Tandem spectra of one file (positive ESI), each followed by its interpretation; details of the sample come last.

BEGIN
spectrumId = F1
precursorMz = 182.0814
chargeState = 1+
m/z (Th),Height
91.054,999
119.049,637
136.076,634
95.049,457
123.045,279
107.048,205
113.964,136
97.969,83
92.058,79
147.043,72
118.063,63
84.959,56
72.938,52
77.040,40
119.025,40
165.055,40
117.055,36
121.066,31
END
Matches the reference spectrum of Tyrosine. Formula C9H11NO3, ion [M+H]+, structure NC(Cc1ccc(O)cc1)C(=O)O. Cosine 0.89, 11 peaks. Observed at 32 s.
Peaks: m/z 91.054 C7H7+ benzyl/tropylium | m/z 95.049 C6H7O+ loss of C3H5NO2 | m/z 107.048 C7H7O+ hydroxybenzyl | m/z 117.055 C5H9O3+ loss of C4H3N | m/z 119.049 C8H7O+ loss of CH5NO2 | m/z 123.045 C7H7O2+ loss of C2H5NO | m/z 136.076 C8H10NO+ tyrosine immonium | m/z 165.055 C9H9O3+ loss of NH3

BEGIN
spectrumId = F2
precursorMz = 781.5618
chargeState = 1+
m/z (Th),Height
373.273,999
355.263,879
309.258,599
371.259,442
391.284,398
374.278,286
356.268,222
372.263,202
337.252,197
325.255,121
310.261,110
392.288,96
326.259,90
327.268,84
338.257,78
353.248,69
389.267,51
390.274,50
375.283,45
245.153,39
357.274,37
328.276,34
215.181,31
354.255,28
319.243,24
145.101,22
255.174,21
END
Ion formula C48H77O8+; adduct and structure open. Observed at 367 s.
Peaks: m/z 309.258 C23H33+ | m/z 327.268 C23H35O+ | m/z 337.252 C24H33O+ | m/z 353.248 C24H33O2+ | m/z 355.263 C24H35O2+ | m/z 371.259 C24H35O3+ | m/z 373.273 C24H37O3+ | m/z 389.267 C24H37O4+ | m/z 391.284 C24H39O4+

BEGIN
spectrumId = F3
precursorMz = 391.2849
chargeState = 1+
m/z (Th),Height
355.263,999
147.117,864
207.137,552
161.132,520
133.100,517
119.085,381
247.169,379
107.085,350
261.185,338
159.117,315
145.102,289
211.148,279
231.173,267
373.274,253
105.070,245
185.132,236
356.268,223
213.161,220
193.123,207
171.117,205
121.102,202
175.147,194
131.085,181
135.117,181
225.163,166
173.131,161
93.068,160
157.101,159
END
C24H40O5, seen as [M+H-H2O]+. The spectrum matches cholic acid, CC(CCC(=O)O)C1CCC2C3C(O)CC4CC(O)CCC4(C)C3CC(O)C12C (MSI level 2). Stereochemistry is not determined. Observed at 308 s.
Peaks: m/z 105.070 C8H9+ | m/z 107.085 C8H11+ | m/z 119.085 C9H11+ | m/z 121.102 C9H13+ | m/z 131.085 C10H11+ | m/z 135.117 C10H15+ | m/z 145.102 C11H13+ | m/z 147.117 C11H15+ | m/z 157.101 C12H13+ | m/z 159.117 C12H15+ | m/z 161.132 C12H17+ | m/z 171.117 C13H15+ | m/z 185.132 C14H17+ | m/z 193.123 C12H17O2+ loss of C12H22O2 | m/z 207.137 C13H19O2+ loss of C11H20O2 | m/z 211.148 C16H19+ loss of C8H20O4 | m/z 231.173 C16H23O+ loss of C8H16O3 | m/z 247.169 C16H23O2+ loss of C8H16O2 | m/z 261.185 C17H25O2+ loss of C7H14O2 | m/z 355.263 C24H35O2+ loss of 2 H2O | m/z 373.274 C24H37O3+ loss of H2O

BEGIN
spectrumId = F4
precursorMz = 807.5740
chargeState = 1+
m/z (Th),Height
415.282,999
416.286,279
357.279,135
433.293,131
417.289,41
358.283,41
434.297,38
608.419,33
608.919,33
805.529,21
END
Ion formula C48H80NaO8+; adduct and structure open. Observed at 382 s.
Peaks: m/z 357.279 C24H37O2+ | m/z 415.282 C24H40NaO4+ | m/z 433.293 C24H42NaO5+

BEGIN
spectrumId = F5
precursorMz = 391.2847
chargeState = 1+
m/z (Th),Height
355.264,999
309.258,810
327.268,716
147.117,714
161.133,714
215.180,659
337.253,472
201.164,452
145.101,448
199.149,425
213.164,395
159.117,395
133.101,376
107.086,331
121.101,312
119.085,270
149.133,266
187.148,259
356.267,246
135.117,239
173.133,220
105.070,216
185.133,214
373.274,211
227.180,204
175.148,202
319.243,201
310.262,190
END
12-Ketolithocholic acid, C24H38O4, [M+H]+, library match (level 2). SMILES CC(CCC(=O)O)C1CCC2C3CCC4CC(O)CCC4(C)C3CC(=O)C12C. Observed at 354 s.
Peaks: m/z 105.070 C8H9+ | m/z 107.086 C8H11+ | m/z 119.085 C9H11+ | m/z 121.101 C9H13+ | m/z 133.101 C10H13+ | m/z 135.117 C10H15+ | m/z 145.101 C11H13+ | m/z 147.117 C11H15+ | m/z 149.133 C11H17+ | m/z 159.117 C12H15+ | m/z 161.133 C12H17+ | m/z 173.133 C13H17+ | m/z 175.148 C13H19+ | m/z 185.133 C14H17+ | m/z 187.148 C14H19+ | m/z 199.149 C15H19+ loss of C9H20O4 | m/z 201.164 C15H21+ loss of C9H18O4 | m/z 213.164 C16H21+ loss of C8H18O4 | m/z 215.180 C16H23+ loss of C8H16O4 | m/z 227.180 C17H23+ loss of C7H16O4 | m/z 309.258 C23H33+ loss of CH6O4 | m/z 319.243 C24H31+ loss of H8O4 | m/z 327.268 C23H35O+ loss of CH2O2 + H2O | m/z 337.253 C24H33O+ loss of 3 H2O | m/z 355.264 C24H35O2+ loss of 2 H2O | m/z 373.274 C24H37O3+ loss of H2O

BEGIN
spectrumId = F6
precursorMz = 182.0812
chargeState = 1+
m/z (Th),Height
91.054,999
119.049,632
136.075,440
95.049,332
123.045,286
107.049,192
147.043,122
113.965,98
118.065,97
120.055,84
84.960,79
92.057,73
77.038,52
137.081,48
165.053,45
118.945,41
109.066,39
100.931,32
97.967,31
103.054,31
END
Tyrosine, C9H11NO3, [M+H]+, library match (level 2). SMILES NC(Cc1ccc(O)cc1)C(=O)O. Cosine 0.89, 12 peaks. Observed at 34 s.
Peaks: m/z 77.038 C6H5+ phenyl | m/z 91.054 C7H7+ benzyl/tropylium | m/z 95.049 C6H7O+ loss of C3H5NO2 | m/z 103.054 C8H7+ loss of CH5NO3 | m/z 107.049 C7H7O+ hydroxybenzyl | m/z 118.065 C8H8N+ loss of CH2O2 + H2O | m/z 119.049 C8H7O+ loss of CH5NO2 | m/z 123.045 C7H7O2+ loss of C2H5NO | m/z 136.075 C8H10NO+ tyrosine immonium | m/z 147.043 C9H7O2+ loss of H2O + NH3

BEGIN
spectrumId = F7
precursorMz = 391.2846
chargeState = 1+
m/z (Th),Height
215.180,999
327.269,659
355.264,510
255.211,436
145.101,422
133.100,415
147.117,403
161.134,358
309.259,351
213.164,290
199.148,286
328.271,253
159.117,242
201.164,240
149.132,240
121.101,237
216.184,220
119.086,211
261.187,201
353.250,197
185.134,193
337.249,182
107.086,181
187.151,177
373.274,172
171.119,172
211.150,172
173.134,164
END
[M+H]+ of 12-Ketolithocholic acid (C24H38O4); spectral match. C(=O)(O)CCC(C)C1CCC2C3CCC4CC(O)CCC4(C)C3CC(=O)C12C. Observed at 349 s.
Peaks: m/z 107.086 C8H11+ | m/z 119.086 C9H11+ | m/z 121.101 C9H13+ | m/z 145.101 C11H13+ | m/z 147.117 C11H15+ | m/z 149.132 C11H17+ | m/z 159.117 C12H15+ | m/z 199.148 C15H19+ loss of C9H20O4 | m/z 201.164 C15H21+ loss of C9H18O4 | m/z 213.164 C16H21+ loss of C8H18O4 | m/z 215.180 C16H23+ loss of C8H16O4 | m/z 309.259 C23H33+ loss of CH6O4 | m/z 327.269 C23H35O+ loss of CH2O2 + H2O | m/z 355.264 C24H35O2+ loss of 2 H2O | m/z 373.274 C24H37O3+ loss of H2O

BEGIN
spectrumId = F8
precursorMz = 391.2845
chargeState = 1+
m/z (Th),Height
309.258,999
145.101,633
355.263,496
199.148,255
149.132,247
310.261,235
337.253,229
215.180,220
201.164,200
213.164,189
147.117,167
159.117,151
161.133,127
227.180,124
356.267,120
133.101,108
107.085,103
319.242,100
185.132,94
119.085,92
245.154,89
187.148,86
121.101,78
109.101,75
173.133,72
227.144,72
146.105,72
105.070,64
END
Neutral formula C24H38O4 ([M+H]+); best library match 12-Ketolithocholic acid, SMILES C1CC(O)CC2CCC3C(CC(=O)C4(C)C(C(C)CCC(=O)O)CCC34)C12C. Isomers are not excluded. Observed at 363 s.
Peaks: m/z 105.070 C8H9+ | m/z 107.085 C8H11+ | m/z 109.101 C8H13+ | m/z 119.085 C9H11+ | m/z 121.101 C9H13+ | m/z 133.101 C10H13+ | m/z 145.101 C11H13+ | m/z 147.117 C11H15+ | m/z 149.132 C11H17+ | m/z 159.117 C12H15+ | m/z 161.133 C12H17+ | m/z 173.133 C13H17+ | m/z 185.132 C14H17+ | m/z 187.148 C14H19+ | m/z 199.148 C15H19+ loss of C9H20O4 | m/z 201.164 C15H21+ loss of C9H18O4 | m/z 213.164 C16H21+ loss of C8H18O4 | m/z 215.180 C16H23+ loss of C8H16O4 | m/z 227.180 C17H23+ loss of C7H16O4 | m/z 245.154 C16H21O2+ loss of C8H18O2 | m/z 309.258 C23H33+ loss of CH6O4 | m/z 319.242 C24H31+ loss of H8O4 | m/z 337.253 C24H33O+ loss of 3 H2O | m/z 355.263 C24H35O2+ loss of 2 H2O

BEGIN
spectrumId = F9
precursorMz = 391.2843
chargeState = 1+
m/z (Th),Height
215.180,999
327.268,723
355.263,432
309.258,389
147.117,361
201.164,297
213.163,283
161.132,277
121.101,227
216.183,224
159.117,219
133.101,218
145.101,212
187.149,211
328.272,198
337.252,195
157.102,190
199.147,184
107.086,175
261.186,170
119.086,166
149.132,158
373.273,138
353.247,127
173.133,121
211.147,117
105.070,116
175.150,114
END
Putatively 12-Ketolithocholic acid (C24H38O4, [M+H]+): CC(CCC(=O)O)C1CCC2C3CCC4CC(O)CCC4(C)C3CC(=O)C12C. Observed at 347 s.
Peaks: m/z 105.070 C8H9+ | m/z 107.086 C8H11+ | m/z 119.086 C9H11+ | m/z 121.101 C9H13+ | m/z 133.101 C10H13+ | m/z 145.101 C11H13+ | m/z 147.117 C11H15+ | m/z 149.132 C11H17+ | m/z 157.102 C12H13+ | m/z 159.117 C12H15+ | m/z 161.132 C12H17+ | m/z 173.133 C13H17+ | m/z 187.149 C14H19+ | m/z 199.147 C15H19+ loss of C9H20O4 | m/z 201.164 C15H21+ loss of C9H18O4 | m/z 213.163 C16H21+ loss of C8H18O4 | m/z 215.180 C16H23+ loss of C8H16O4 | m/z 261.186 C17H25O2+ loss of C7H14O2 | m/z 309.258 C23H33+ loss of CH6O4 | m/z 327.268 C23H35O+ loss of CH2O2 + H2O | m/z 337.252 C24H33O+ loss of 3 H2O | m/z 355.263 C24H35O2+ loss of 2 H2O | m/z 373.273 C24H37O3+ loss of H2O

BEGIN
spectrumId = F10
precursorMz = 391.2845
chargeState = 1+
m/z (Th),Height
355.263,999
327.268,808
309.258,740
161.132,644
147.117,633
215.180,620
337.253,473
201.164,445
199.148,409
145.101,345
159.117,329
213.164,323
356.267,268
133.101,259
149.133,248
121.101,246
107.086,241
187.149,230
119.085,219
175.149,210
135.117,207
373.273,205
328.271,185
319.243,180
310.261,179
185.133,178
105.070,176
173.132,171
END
[M+H]+ of 12-Ketolithocholic acid (C24H38O4); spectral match. CC(CCC(=O)O)C1CCC2C3CCC4CC(O)CCC4(C)C3CC(=O)C12C. Observed at 352 s.
Peaks: m/z 105.070 C8H9+ | m/z 107.086 C8H11+ | m/z 119.085 C9H11+ | m/z 121.101 C9H13+ | m/z 133.101 C10H13+ | m/z 135.117 C10H15+ | m/z 145.101 C11H13+ | m/z 147.117 C11H15+ | m/z 149.133 C11H17+ | m/z 159.117 C12H15+ | m/z 161.132 C12H17+ | m/z 173.132 C13H17+ | m/z 175.149 C13H19+ | m/z 185.133 C14H17+ | m/z 187.149 C14H19+ | m/z 199.148 C15H19+ loss of C9H20O4 | m/z 201.164 C15H21+ loss of C9H18O4 | m/z 213.164 C16H21+ loss of C8H18O4 | m/z 215.180 C16H23+ loss of C8H16O4 | m/z 309.258 C23H33+ loss of CH6O4 | m/z 319.243 C24H31+ loss of H8O4 | m/z 327.268 C23H35O+ loss of CH2O2 + H2O | m/z 337.253 C24H33O+ loss of 3 H2O | m/z 355.263 C24H35O2+ loss of 2 H2O | m/z 373.273 C24H37O3+ loss of H2O

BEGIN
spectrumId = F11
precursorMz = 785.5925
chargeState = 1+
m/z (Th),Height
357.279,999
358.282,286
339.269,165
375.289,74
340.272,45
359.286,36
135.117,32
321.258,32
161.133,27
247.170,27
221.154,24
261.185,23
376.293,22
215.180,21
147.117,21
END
Ion formula C48H81O8+; adduct and structure open. Observed at 362 s.
Possible structures for C24H40O4 [2M+H]+ (probability): 0.30 Deoxycholic acid, CC(CCC(=O)O)C1CCC2C3CCC4CC(O)CCC4(C)C3CC(O)C12C | 0.13 ChenoDeoxyCholic acid, CC(CCC(=O)O)C1CCC2C3C(O)CC4CC(O)CCC4(C)C3CCC12C | 0.05 Hyodeoxycholic acid, CC(CCC(=O)O)C1CCC2C3CC(O)C4CC(O)CCC4(C)C3CCC12C | 0.04 CC(CCC(=O)O)C1CCC2C3CCC4CC(O)CCC4(C)C3C(O)CC12C | 0.03 1beta,3alpha-Dihydroxy-5beta-cholan-24-oic Acid, CC(CCC(=O)O)C1CCC2C3CCC4CC(O)CC(O)C4(C)C3CCC12C | 0.45 not listed
Peaks: m/z 339.269 C24H35O+ | m/z 357.279 C24H37O2+ | m/z 375.289 C24H39O3+

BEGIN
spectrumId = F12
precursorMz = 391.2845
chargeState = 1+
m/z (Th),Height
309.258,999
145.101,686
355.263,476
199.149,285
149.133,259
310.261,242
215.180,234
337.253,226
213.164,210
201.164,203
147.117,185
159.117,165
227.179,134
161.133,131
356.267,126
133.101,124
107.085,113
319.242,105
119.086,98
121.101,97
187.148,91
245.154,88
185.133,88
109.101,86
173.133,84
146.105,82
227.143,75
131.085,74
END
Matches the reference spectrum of 12-Ketolithocholic acid. Formula C24H38O4, ion [M+H]+, structure C1CC2C3CCC4CC(O)CCC4(C)C3CC(=O)C2(C)C1C(C)CCC(=O)O. Observed at 365 s.
Peaks: m/z 107.085 C8H11+ | m/z 109.101 C8H13+ | m/z 119.086 C9H11+ | m/z 121.101 C9H13+ | m/z 131.085 C10H11+ | m/z 133.101 C10H13+ | m/z 145.101 C11H13+ | m/z 147.117 C11H15+ | m/z 149.133 C11H17+ | m/z 159.117 C12H15+ | m/z 161.133 C12H17+ | m/z 173.133 C13H17+ | m/z 185.133 C14H17+ | m/z 187.148 C14H19+ | m/z 199.149 C15H19+ loss of C9H20O4 | m/z 201.164 C15H21+ loss of C9H18O4 | m/z 213.164 C16H21+ loss of C8H18O4 | m/z 215.180 C16H23+ loss of C8H16O4 | m/z 227.179 C17H23+ loss of C7H16O4 | m/z 245.154 C16H21O2+ loss of C8H18O2 | m/z 309.258 C23H33+ loss of CH6O4 | m/z 319.242 C24H31+ loss of H8O4 | m/z 337.253 C24H33O+ loss of 3 H2O | m/z 355.263 C24H35O2+ loss of 2 H2O

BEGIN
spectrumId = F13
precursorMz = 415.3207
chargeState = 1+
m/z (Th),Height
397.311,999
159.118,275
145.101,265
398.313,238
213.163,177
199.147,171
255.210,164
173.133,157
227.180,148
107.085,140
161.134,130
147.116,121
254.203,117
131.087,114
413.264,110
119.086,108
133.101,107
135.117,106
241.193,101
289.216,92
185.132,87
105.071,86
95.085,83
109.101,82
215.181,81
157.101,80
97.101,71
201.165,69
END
Putatively trihydroxycholestanoic acid (C27H46O5, [M+H-2H2O]+): CC(CCCC(C)C1CCC2C3C(O)CC4CC(O)CCC4(C)C3CC(O)C12C)C(=O)O. Observed at 389 s.
Peaks: m/z 95.085 C7H11+ | m/z 105.071 C8H9+ | m/z 107.085 C8H11+ | m/z 109.101 C8H13+ | m/z 119.086 C9H11+ | m/z 133.101 C10H13+ | m/z 135.117 C10H15+ | m/z 145.101 C11H13+ | m/z 147.116 C11H15+ | m/z 157.101 C12H13+ | m/z 159.118 C12H15+ | m/z 173.133 C13H17+ | m/z 185.132 C14H17+ | m/z 199.147 C15H19+ | m/z 201.165 C15H21+ | m/z 213.163 C16H21+ | m/z 215.181 C16H23+ | m/z 227.180 C17H23+ loss of C10H20O3 | m/z 254.203 C19H26+• | m/z 255.210 C19H27+ loss of C8H16O3 | m/z 289.216 C19H29O2+ loss of C8H14O | m/z 397.311 C27H41O2+ loss of H2O

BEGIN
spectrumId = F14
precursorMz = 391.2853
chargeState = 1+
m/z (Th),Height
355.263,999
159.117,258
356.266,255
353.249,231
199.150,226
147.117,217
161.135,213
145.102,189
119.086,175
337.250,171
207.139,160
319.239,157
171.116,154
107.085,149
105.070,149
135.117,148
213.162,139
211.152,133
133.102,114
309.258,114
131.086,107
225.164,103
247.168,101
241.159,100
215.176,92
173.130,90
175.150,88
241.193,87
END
Ion formula C24H39O4+; adduct and structure open. Observed at 337 s.
Peaks: m/z 105.070 C8H9+ | m/z 107.085 C8H11+ | m/z 119.086 C9H11+ | m/z 131.086 C10H11+ | m/z 133.102 C10H13+ | m/z 135.117 C10H15+ | m/z 147.117 C11H15+ | m/z 159.117 C12H15+ | m/z 171.116 C13H15+ | m/z 309.258 C23H33+ loss of CH6O4 | m/z 355.263 C24H35O2+ loss of 2 H2O

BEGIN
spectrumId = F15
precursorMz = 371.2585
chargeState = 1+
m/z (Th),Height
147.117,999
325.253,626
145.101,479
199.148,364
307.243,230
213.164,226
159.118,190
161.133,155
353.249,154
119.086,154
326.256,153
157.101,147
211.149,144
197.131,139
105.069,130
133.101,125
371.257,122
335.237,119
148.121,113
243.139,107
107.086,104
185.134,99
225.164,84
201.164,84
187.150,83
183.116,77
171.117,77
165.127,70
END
Ion formula C24H35O3+; adduct and structure open. Observed at 368 s.
Peaks: m/z 105.069 C8H9+ | m/z 107.086 C8H11+ | m/z 119.086 C9H11+ | m/z 133.101 C10H13+ | m/z 145.101 C11H13+ | m/z 147.117 C11H15+ | m/z 157.101 C12H13+ | m/z 159.118 C12H15+ | m/z 161.133 C12H17+ | m/z 171.117 C13H15+ | m/z 183.116 C14H15+ loss of C10H20O3 | m/z 199.148 C15H19+ loss of C9H16O3 | m/z 201.164 C15H21+ loss of C9H14O3 | m/z 211.149 C16H19+ loss of C8H16O3 | m/z 213.164 C16H21+ loss of C8H14O3 | m/z 225.164 C17H21+ loss of C7H14O3 | m/z 243.139 C16H19O2+ loss of C8H16O | m/z 307.243 C23H31+ loss of CH2O2 + H2O | m/z 325.253 C23H33O+ loss of CH2O2 | m/z 335.237 C24H31O+ loss of 2 H2O | m/z 353.249 C24H33O2+ loss of H2O | m/z 371.257 C24H35O3+ precursor

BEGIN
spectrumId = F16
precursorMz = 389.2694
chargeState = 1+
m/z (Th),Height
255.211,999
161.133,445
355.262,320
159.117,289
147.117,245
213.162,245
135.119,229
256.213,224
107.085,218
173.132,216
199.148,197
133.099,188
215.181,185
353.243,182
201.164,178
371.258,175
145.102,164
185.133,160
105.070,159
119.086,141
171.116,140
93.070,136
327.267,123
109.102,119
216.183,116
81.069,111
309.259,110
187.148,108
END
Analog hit: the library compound | COC(=O)C=CC(C)C1CCC2C3C(O)CC4CC(O)CCC4(C)C3CCC12C | [M+H-H2O]+ | delta +1.9793 | +O -CH2. Ion formula C24H37O4+. Treat the relationship as a lead only. Observed at 351 s.
Peaks: m/z 105.070 C8H9+ | m/z 107.085 C8H11+ | m/z 109.102 C8H13+ | m/z 119.086 C9H11+ | m/z 147.117 C11H15+ | m/z 159.117 C12H15+ | m/z 161.133 C12H17+ | m/z 171.116 C13H15+ | m/z 173.132 C13H17+ | m/z 185.133 C14H17+ | m/z 187.148 C14H19+ | m/z 199.148 C15H19+ loss of C9H18O4 | m/z 201.164 C15H21+ loss of C9H16O4 | m/z 215.181 C16H23+ loss of C8H14O4 | m/z 255.211 C19H27+ loss of C5H10O4 | m/z 309.259 C23H33+ loss of CH4O4 | m/z 371.258 C24H35O3+ loss of H2O

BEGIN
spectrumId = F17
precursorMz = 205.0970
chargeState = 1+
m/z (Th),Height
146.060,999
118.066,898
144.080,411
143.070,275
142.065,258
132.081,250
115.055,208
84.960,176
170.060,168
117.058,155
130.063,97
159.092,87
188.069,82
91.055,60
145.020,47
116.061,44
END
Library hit: Tryptophan; C11H12N2O2; [M+H]+; OC(=O)C(N)Cc1c[nH]c2ccccc12. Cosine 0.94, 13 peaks. Observed at 170 s.
Peaks: m/z 91.055 C7H7+ loss of C4H6N2O2 | m/z 115.055 C9H7+ loss of C2H6N2O2 | m/z 117.058 C8H7N+• | m/z 118.066 C8H8N+ loss of C3H5NO2 | m/z 132.081 C9H10N+ loss of C2H3NO2 | m/z 142.065 C10H8N+ loss of CH5NO2 | m/z 144.080 C10H10N+ loss of CH3NO2 | m/z 146.060 C9H8NO+ loss of C2H5NO | m/z 159.092 C10H11N2+ tryptophan immonium | m/z 170.060 C11H8NO+ loss of H2O + NH3

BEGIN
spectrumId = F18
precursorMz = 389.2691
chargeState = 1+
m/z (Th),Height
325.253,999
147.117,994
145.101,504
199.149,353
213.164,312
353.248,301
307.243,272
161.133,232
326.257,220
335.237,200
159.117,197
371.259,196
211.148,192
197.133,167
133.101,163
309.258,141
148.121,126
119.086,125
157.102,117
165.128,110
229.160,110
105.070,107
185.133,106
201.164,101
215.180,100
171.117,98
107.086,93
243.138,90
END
Ion formula C24H37O4+; adduct and structure open. Observed at 368 s.
Peaks: m/z 105.070 C8H9+ | m/z 107.086 C8H11+ | m/z 119.086 C9H11+ | m/z 133.101 C10H13+ | m/z 145.101 C11H13+ | m/z 147.117 C11H15+ | m/z 157.102 C12H13+ | m/z 159.117 C12H15+ | m/z 161.133 C12H17+ | m/z 165.128 C11H17O+ | m/z 171.117 C13H15+ | m/z 185.133 C14H17+ | m/z 197.133 C15H17+ loss of C9H20O4 | m/z 199.149 C15H19+ loss of C9H18O4 | m/z 201.164 C15H21+ loss of C9H16O4 | m/z 211.148 C16H19+ loss of C8H18O4 | m/z 213.164 C16H21+ loss of C8H16O4 | m/z 215.180 C16H23+ loss of C8H14O4 | m/z 229.160 C16H21O+ loss of C8H16O3 | m/z 243.138 C16H19O2+ loss of C8H18O2 | m/z 307.243 C23H31+ loss of CH6O4 | m/z 309.258 C23H33+ loss of CH4O4 | m/z 325.253 C23H33O+ loss of CH2O2 + H2O | m/z 335.237 C24H31O+ loss of 3 H2O | m/z 353.248 C24H33O2+ loss of 2 H2O | m/z 371.259 C24H35O3+ loss of H2O

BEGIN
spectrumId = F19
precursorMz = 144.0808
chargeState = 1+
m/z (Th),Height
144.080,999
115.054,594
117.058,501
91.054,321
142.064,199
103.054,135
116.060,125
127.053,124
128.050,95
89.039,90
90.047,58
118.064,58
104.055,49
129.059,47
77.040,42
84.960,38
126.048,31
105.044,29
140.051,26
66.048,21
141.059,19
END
Ion formula C10H10N+; adduct and structure open. Observed at 180 s.
Peaks: m/z 89.039 C7H5+ loss of C3H5N | m/z 91.054 C7H7+ loss of C3H3N | m/z 103.054 C8H7+ loss of C2H3N | m/z 115.054 C9H7+ loss of CH3N | m/z 117.058 C8H7N+• | m/z 127.053 C10H7+ loss of NH3 | m/z 128.050 C9H6N+ loss of CH4 | m/z 144.080 C10H10N+ precursor

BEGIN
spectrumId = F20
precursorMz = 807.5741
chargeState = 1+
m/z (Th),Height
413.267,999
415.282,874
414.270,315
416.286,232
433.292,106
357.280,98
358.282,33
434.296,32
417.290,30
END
Ion formula C48H80NaO8+; adduct and structure open. Observed at 385 s.
Peaks: m/z 357.280 C24H37O2+ | m/z 413.267 C24H38NaO4+ | m/z 415.282 C24H40NaO4+ | m/z 433.292 C24H42NaO5+

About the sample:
Organism: Acinonyx jubatus
Acquired on: maXis
Method: C18 positive ESI maXis
Time: DAY 14
Material: feces
Health: healthy
Treatment: diet change to new meat diet
Data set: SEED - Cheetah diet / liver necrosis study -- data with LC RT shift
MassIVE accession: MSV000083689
